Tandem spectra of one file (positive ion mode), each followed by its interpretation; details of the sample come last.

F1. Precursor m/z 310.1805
dominant [above 60% of base peak] | 58.0656 [C3H8N+]
major [25-60%] | 310.1806 [precursor]
minor [5-25%] | 59.0690,205.1017 [C16H13+],217.1013 [C17H13+],219.1166 [C17H15+],229.1016 [C18H13+],282.0762,292.1695 [C20H22NO+],293.1731
trace [below 5%] | 91.0543,191.0865,230.1051,274.1594 [C20H20N+]
Identity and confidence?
Composition C20H24NO2+; not identified further. Retention time: 3.0 min.

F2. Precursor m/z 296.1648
dominant [above 60% of base peak] | 296.1647 [precursor]
minor [5-25%] | 191.0858 [C15H11+],205.1015 [C16H13+],207.1172 [C16H15+],217.1015 [C17H13+],219.1172 [C17H15+],235.1119 [C17H15O+],247.1122 [C18H15O+]
trace [below 5%] | 193.1015 [C15H13+],206.1049,218.1047,229.1011 [C18H13+],236.1153,277.1780
What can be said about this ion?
C19H22NO2+; most likely C19H21NO2 as [M+H]+. No structure assigned. Retention time: 3.0 min.

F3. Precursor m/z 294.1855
dominant [above 60% of base peak] | 276.1748 [C20H22N+]
major [25-60%] | 58.0656 [C3H8N+],231.1170 [C18H15+],277.1782
minor [5-25%] | 84.0809 [C5H10N+],191.0859 [C15H11+],205.1016 [C16H13+],216.0936 [C17H12+•],232.1203,294.1854 [precursor]
trace [below 5%] | 117.0701,215.0857,217.0976,229.1014
What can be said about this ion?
C20H24NO+; most likely C20H23NO as [M+H]+. No structure assigned. Likely class: Dibenzocycloheptenes. Retention time: 3.0 min.
Candidates for C20H23NO [M+H]+, with the chance of each: E-10-Hydroxyamitriptyline, CN(C)CCC=C1c2ccccc2CC(O)c2ccccc21: 62%; CN(C)CCCC1(O)c2ccccc2C=Cc2ccccc21: 5%; other: 33%

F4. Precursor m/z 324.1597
dominant [above 60% of base peak] | 58.0656 [C3H8N+]
major [25-60%] | 280.1697 [C19H22NO+],324.1599 [precursor]
minor [5-25%] | 84.0809 [C5H10N+],207.0809 [C15H11O+],281.1735
trace [below 5%] | 59.0690,64.9778,86.0966,90.9767,208.0845,217.1015,234.1282,235.1123 [C17H15O+]
Identity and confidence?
Composition C20H22NO3+; not identified further. Retention time: 3.0 min.

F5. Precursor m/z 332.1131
dominant [above 60% of base peak] | 300.0869 [C16H14NO5+],318.0974 [C16H16NO6+]
minor [5-25%] | 301.0902,319.1008
trace [below 5%] | 128.9536,238.0864,272.0922,282.0757,302.0931,320.1032,332.1128 [precursor]
Which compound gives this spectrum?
Composition C17H18NO6+; not identified further. Retention time: 3.0 min.

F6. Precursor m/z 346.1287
dominant [above 60% of base peak] | 300.0868 [C16H14NO5+]
major [25-60%] | 318.0974 [C16H16NO6+]
minor [5-25%] | 301.0902,314.0663,319.1006
trace [below 5%] | 64.9778,74.0967,80.9481,90.9767,91.8894,112.0997,149.0967,336.8916,346.1271 [precursor]
Which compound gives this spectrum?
C18H20NO6+; most likely C18H19NO6 as [M+H]+. No structure assigned. Retention time: 3.1 min.

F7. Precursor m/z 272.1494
dominant [above 60% of base peak] | 101.0599 [C5H9O2+],240.1232 [C12H18NO4+]
minor [5-25%] | 59.0496 [C3H7O+],124.0761 [C7H10NO+],241.1267,272.1494 [precursor]
trace [below 5%] | 90.9766,97.0649 [C6H9O+],98.0601,99.0441,102.0632,123.0807,212.1285,221.9313
What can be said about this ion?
C13H22NO5+; most likely C13H21NO5 as [M+H]+. No structure assigned. Retention time: 3.1 min.
Candidates for C13H21NO5 [M+H]+, with the chance of each: C=CC(=O)N(CCCC(=O)OC)CCCC(=O)OC: 10%; other: 90%

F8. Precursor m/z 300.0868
dominant [above 60% of base peak] | 300.0869 [precursor]
minor [5-25%] | 282.0761 [C16H12NO4+]
trace [below 5%] | 196.0767 [C13H10NO+],198.0924,210.0916 [C14H12NO+],238.0861 [C15H12NO2+],258.0762,272.0918 [C15H14NO4+],283.0796
Which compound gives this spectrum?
Composition C16H14NO5+; not identified further. Retention time: 3.3 min.

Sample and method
Instrument: Q Exactive
Study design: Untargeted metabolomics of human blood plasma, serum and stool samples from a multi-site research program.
Run type: standard
Project: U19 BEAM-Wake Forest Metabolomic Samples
